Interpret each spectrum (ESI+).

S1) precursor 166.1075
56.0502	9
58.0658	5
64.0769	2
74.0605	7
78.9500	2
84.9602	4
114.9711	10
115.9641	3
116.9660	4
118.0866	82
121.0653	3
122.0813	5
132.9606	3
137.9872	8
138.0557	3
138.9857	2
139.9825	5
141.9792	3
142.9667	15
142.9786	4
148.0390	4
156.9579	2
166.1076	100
Ion formula C6H16NO4+; adduct and structure open. Retention time: 216 s.
Peak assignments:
56.0502: C3H6N+
58.0658: C3H8N+
74.0605: C3H8NO+ loss of C3H8O3
118.0866: C5H12NO2+ loss of CH4O2
122.0813: C4H12NO3+ loss of C2H4O
166.1076: C6H16NO4+ (precursor)
Candidates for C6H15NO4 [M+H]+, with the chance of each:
2-hydroxy-N,N-bis(2-hydroxyethyl)ethanamine oxide, [O-][N+](CCO)(CCO)CCO (45%)
other (55%)

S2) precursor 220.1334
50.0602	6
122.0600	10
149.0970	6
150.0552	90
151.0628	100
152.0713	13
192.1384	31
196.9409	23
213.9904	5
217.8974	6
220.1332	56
Ion formula C13H18NO2+; adduct and structure open. Retention time: 236 s.
Peak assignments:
122.0600: C7H8NO+ loss of C6H10O
149.0970: C10H13O+ loss of C3H5NO
150.0552: C8H8NO2+ loss of C5H10
151.0628: C8H9NO2+•
152.0713: C8H10NO2+ loss of C5H8
192.1384: C12H18NO+ loss of CO
220.1332: C13H18NO2+ (precursor)

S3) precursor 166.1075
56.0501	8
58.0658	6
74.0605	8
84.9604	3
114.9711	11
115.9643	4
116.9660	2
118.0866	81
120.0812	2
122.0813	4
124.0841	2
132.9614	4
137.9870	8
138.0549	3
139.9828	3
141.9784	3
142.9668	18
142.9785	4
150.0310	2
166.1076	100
Ion formula C6H16NO4+; adduct and structure open. Retention time: 221 s.
Peak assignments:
56.0501: C3H6N+
58.0658: C3H8N+
74.0605: C3H8NO+ loss of C3H8O3
118.0866: C5H12NO2+ loss of CH4O2
122.0813: C4H12NO3+ loss of C2H4O
166.1076: C6H16NO4+ (precursor)
Candidates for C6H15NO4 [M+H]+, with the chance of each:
2-hydroxy-N,N-bis(2-hydroxyethyl)ethanamine oxide, [O-][N+](CCO)(CCO)CCO (45%)
other (55%)

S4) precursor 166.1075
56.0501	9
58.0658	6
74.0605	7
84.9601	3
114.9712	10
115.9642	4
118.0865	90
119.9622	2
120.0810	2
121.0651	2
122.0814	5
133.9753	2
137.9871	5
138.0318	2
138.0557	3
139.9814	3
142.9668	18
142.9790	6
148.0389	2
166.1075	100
Ion formula C6H16NO4+; adduct and structure open. Retention time: 248 s.
Peak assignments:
56.0501: C3H6N+
58.0658: C3H8N+
74.0605: C3H8NO+ loss of C3H8O3
118.0865: C5H12NO2+ loss of CH4O2
122.0814: C4H12NO3+ loss of C2H4O
166.1075: C6H16NO4+ (precursor)
Candidates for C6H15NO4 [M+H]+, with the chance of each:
2-hydroxy-N,N-bis(2-hydroxyethyl)ethanamine oxide, [O-][N+](CCO)(CCO)CCO (45%)
other (55%)

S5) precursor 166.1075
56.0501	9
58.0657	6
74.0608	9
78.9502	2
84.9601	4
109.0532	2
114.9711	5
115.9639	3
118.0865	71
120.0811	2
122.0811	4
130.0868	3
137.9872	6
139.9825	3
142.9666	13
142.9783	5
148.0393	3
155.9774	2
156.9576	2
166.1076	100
Ion formula C6H16NO4+; adduct and structure open. Retention time: 254 s.
Peak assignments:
56.0501: C3H6N+
58.0657: C3H8N+
74.0608: C3H8NO+ loss of C3H8O3
118.0865: C5H12NO2+ loss of CH4O2
122.0811: C4H12NO3+ loss of C2H4O
166.1076: C6H16NO4+ (precursor)
Candidates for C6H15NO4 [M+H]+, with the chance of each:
2-hydroxy-N,N-bis(2-hydroxyethyl)ethanamine oxide, [O-][N+](CCO)(CCO)CCO (45%)
other (55%)

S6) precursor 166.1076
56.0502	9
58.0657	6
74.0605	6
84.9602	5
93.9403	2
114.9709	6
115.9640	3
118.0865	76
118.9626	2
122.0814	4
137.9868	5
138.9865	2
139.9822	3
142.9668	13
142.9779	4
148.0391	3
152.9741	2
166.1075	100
Ion formula C6H16NO4+; adduct and structure open. Retention time: 280 s.
Peak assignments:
56.0502: C3H6N+
58.0657: C3H8N+
74.0605: C3H8NO+ loss of C3H8O3
118.0865: C5H12NO2+ loss of CH4O2
122.0814: C4H12NO3+ loss of C2H4O
166.1075: C6H16NO4+ (precursor)
Candidates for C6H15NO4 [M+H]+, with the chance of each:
2-hydroxy-N,N-bis(2-hydroxyethyl)ethanamine oxide, [O-][N+](CCO)(CCO)CCO (45%)
other (55%)

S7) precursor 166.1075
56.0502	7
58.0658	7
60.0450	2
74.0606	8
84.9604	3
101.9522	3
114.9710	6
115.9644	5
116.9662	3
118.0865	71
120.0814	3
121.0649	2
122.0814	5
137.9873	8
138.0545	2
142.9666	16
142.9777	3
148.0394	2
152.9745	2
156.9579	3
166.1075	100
Ion formula C6H16NO4+; adduct and structure open. Retention time: 243 s.
Peak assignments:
56.0502: C3H6N+
58.0658: C3H8N+
74.0606: C3H8NO+ loss of C3H8O3
118.0865: C5H12NO2+ loss of CH4O2
122.0814: C4H12NO3+ loss of C2H4O
166.1075: C6H16NO4+ (precursor)
Candidates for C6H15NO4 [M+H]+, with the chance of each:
2-hydroxy-N,N-bis(2-hydroxyethyl)ethanamine oxide, [O-][N+](CCO)(CCO)CCO (45%)
other (55%)

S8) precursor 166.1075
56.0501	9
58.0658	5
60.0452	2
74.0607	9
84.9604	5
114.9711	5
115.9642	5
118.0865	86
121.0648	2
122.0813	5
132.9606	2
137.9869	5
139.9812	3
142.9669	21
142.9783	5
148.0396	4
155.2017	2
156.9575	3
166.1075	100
Ion formula C6H16NO4+; adduct and structure open. Retention time: 292 s.
Peak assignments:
56.0501: C3H6N+
58.0658: C3H8N+
74.0607: C3H8NO+ loss of C3H8O3
118.0865: C5H12NO2+ loss of CH4O2
122.0813: C4H12NO3+ loss of C2H4O
166.1075: C6H16NO4+ (precursor)
Candidates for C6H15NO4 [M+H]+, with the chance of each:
2-hydroxy-N,N-bis(2-hydroxyethyl)ethanamine oxide, [O-][N+](CCO)(CCO)CCO (45%)
other (55%)

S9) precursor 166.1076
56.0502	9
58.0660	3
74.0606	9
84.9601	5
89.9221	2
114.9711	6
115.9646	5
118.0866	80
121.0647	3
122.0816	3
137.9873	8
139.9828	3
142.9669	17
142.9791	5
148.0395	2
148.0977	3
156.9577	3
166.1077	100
Ion formula C6H16NO4+; adduct and structure open. Retention time: 264 s.
Peak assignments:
56.0502: C3H6N+
58.0660: C3H8N+
74.0606: C3H8NO+ loss of C3H8O3
118.0866: C5H12NO2+ loss of CH4O2
122.0816: C4H12NO3+ loss of C2H4O
166.1077: C6H16NO4+ (precursor)
Candidates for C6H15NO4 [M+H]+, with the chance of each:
2-hydroxy-N,N-bis(2-hydroxyethyl)ethanamine oxide, [O-][N+](CCO)(CCO)CCO (45%)
other (55%)

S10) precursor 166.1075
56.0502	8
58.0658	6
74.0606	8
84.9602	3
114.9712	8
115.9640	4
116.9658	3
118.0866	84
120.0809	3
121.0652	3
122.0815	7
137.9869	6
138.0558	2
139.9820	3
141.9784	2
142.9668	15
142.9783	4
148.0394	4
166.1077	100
Ion formula C6H16NO4+; adduct and structure open. Retention time: 275 s.
Peak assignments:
56.0502: C3H6N+
58.0658: C3H8N+
74.0606: C3H8NO+ loss of C3H8O3
118.0866: C5H12NO2+ loss of CH4O2
122.0815: C4H12NO3+ loss of C2H4O
166.1077: C6H16NO4+ (precursor)
Candidates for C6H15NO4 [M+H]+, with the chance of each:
2-hydroxy-N,N-bis(2-hydroxyethyl)ethanamine oxide, [O-][N+](CCO)(CCO)CCO (45%)
other (55%)

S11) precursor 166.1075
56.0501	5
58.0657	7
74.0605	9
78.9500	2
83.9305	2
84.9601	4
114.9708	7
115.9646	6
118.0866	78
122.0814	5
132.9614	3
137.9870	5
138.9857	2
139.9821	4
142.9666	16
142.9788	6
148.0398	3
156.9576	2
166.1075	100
Ion formula C6H16NO4+; adduct and structure open. Retention time: 298 s.
Peak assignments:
56.0501: C3H6N+
58.0657: C3H8N+
74.0605: C3H8NO+ loss of C3H8O3
118.0866: C5H12NO2+ loss of CH4O2
122.0814: C4H12NO3+ loss of C2H4O
166.1075: C6H16NO4+ (precursor)
Candidates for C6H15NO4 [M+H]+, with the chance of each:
2-hydroxy-N,N-bis(2-hydroxyethyl)ethanamine oxide, [O-][N+](CCO)(CCO)CCO (45%)
other (55%)

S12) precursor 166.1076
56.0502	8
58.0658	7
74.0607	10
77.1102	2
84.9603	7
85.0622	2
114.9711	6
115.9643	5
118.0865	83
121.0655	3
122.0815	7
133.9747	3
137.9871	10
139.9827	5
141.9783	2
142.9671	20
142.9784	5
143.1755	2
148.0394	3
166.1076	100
Ion formula C6H16NO4+; adduct and structure open. Retention time: 270 s.
Peak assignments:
56.0502: C3H6N+
58.0658: C3H8N+
74.0607: C3H8NO+ loss of C3H8O3
118.0865: C5H12NO2+ loss of CH4O2
122.0815: C4H12NO3+ loss of C2H4O
166.1076: C6H16NO4+ (precursor)
Candidates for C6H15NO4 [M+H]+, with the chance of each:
2-hydroxy-N,N-bis(2-hydroxyethyl)ethanamine oxide, [O-][N+](CCO)(CCO)CCO (45%)
other (55%)

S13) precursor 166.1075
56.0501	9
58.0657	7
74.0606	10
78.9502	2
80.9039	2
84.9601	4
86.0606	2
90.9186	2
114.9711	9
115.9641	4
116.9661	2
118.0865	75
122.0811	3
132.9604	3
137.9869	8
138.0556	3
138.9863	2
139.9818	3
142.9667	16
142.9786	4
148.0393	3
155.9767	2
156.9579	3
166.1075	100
Ion formula C6H16NO4+; adduct and structure open. Retention time: 232 s.
Peak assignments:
56.0501: C3H6N+
58.0657: C3H8N+
74.0606: C3H8NO+ loss of C3H8O3
118.0865: C5H12NO2+ loss of CH4O2
122.0811: C4H12NO3+ loss of C2H4O
166.1075: C6H16NO4+ (precursor)
Candidates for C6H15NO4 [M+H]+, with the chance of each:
2-hydroxy-N,N-bis(2-hydroxyethyl)ethanamine oxide, [O-][N+](CCO)(CCO)CCO (45%)
other (55%)

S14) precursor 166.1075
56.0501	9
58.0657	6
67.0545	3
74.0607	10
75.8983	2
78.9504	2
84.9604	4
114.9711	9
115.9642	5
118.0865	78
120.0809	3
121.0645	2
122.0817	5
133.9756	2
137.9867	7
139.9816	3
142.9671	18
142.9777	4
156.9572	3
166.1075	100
Ion formula C6H16NO4+; adduct and structure open. Retention time: 287 s.
Peak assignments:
56.0501: C3H6N+
58.0657: C3H8N+
74.0607: C3H8NO+ loss of C3H8O3
118.0865: C5H12NO2+ loss of CH4O2
122.0817: C4H12NO3+ loss of C2H4O
166.1075: C6H16NO4+ (precursor)
Candidates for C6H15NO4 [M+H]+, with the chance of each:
2-hydroxy-N,N-bis(2-hydroxyethyl)ethanamine oxide, [O-][N+](CCO)(CCO)CCO (45%)
other (55%)

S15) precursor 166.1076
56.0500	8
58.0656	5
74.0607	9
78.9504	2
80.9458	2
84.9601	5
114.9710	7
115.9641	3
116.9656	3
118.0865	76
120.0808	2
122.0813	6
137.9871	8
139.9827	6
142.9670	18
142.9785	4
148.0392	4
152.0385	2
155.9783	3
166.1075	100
Ion formula C6H16NO4+; adduct and structure open. Retention time: 237 s.
Peak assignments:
56.0500: C3H6N+
58.0656: C3H8N+
74.0607: C3H8NO+ loss of C3H8O3
118.0865: C5H12NO2+ loss of CH4O2
122.0813: C4H12NO3+ loss of C2H4O
166.1075: C6H16NO4+ (precursor)
Candidates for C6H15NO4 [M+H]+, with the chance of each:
2-hydroxy-N,N-bis(2-hydroxyethyl)ethanamine oxide, [O-][N+](CCO)(CCO)CCO (45%)
other (55%)

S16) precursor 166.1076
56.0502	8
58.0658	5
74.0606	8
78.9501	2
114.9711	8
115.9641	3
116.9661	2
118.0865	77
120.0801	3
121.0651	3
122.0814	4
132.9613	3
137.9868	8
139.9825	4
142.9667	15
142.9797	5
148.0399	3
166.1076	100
Ion formula C6H16NO4+; adduct and structure open. Retention time: 227 s.
Peak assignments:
56.0502: C3H6N+
58.0658: C3H8N+
74.0606: C3H8NO+ loss of C3H8O3
118.0865: C5H12NO2+ loss of CH4O2
122.0814: C4H12NO3+ loss of C2H4O
166.1076: C6H16NO4+ (precursor)
Candidates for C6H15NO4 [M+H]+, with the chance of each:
2-hydroxy-N,N-bis(2-hydroxyethyl)ethanamine oxide, [O-][N+](CCO)(CCO)CCO (45%)
other (55%)

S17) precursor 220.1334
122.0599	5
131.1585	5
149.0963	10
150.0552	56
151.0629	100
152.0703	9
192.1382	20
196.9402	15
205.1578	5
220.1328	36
Ion formula C13H18NO2+; adduct and structure open. Retention time: 243 s.
Peak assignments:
122.0599: C7H8NO+ loss of C6H10O
149.0963: C10H13O+ loss of C3H5NO
150.0552: C8H8NO2+ loss of C5H10
151.0629: C8H9NO2+•
152.0703: C8H10NO2+ loss of C5H8
192.1382: C12H18NO+ loss of CO
220.1328: C13H18NO2+ (precursor)

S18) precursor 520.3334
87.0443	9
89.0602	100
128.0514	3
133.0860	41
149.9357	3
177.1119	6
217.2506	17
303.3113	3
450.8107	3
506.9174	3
C22H46O12, seen as [M+NH4]+; assigned to undecaethylene glycol, OCCOCCOCCOCCOCCOCCOCCOCCOCCOCCOCCO. Retention time: 228 s.
Peak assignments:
87.0443: C4H7O2+
89.0602: C4H9O2+ (piece *CCOCCO)
133.0860: C6H13O3+ (piece *CCOCCOCCO)
177.1119: C8H17O4+ (piece *CCOCCOCCOCCO)
Candidates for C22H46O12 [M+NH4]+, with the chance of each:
undecaethylene glycol, OCCOCCOCCOCCOCCOCCOCCOCCOCCOCCOCCO (94%)
other (6%)

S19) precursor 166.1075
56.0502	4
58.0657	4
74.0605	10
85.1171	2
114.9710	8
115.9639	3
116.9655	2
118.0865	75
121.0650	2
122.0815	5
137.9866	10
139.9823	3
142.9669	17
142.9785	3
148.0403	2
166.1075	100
Ion formula C6H16NO4+; adduct and structure open. Retention time: 209 s.
Peak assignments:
56.0502: C3H6N+
58.0657: C3H8N+
74.0605: C3H8NO+ loss of C3H8O3
118.0865: C5H12NO2+ loss of CH4O2
122.0815: C4H12NO3+ loss of C2H4O
166.1075: C6H16NO4+ (precursor)
Candidates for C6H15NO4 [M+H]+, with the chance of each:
2-hydroxy-N,N-bis(2-hydroxyethyl)ethanamine oxide, [O-][N+](CCO)(CCO)CCO (45%)
other (55%)

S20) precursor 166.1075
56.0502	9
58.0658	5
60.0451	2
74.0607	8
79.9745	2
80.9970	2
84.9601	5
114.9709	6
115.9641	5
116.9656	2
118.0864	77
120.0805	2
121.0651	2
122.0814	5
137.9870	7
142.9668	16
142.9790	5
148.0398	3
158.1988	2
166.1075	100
Ion formula C6H16NO4+; adduct and structure open. Retention time: 259 s.
Peak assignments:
56.0502: C3H6N+
58.0658: C3H8N+
74.0607: C3H8NO+ loss of C3H8O3
118.0864: C5H12NO2+ loss of CH4O2
122.0814: C4H12NO3+ loss of C2H4O
166.1075: C6H16NO4+ (precursor)
Candidates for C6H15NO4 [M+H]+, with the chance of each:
2-hydroxy-N,N-bis(2-hydroxyethyl)ethanamine oxide, [O-][N+](CCO)(CCO)CCO (45%)
other (55%)

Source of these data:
Source given for the study: environmental samples
Acquired on: Q Exactive HF
Preparation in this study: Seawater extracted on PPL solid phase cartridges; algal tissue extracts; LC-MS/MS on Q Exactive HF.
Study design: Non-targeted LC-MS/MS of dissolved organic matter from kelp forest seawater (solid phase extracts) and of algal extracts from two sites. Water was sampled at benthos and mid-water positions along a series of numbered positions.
Setting: kelp forest site 2
Material: algal tissue extract
Study: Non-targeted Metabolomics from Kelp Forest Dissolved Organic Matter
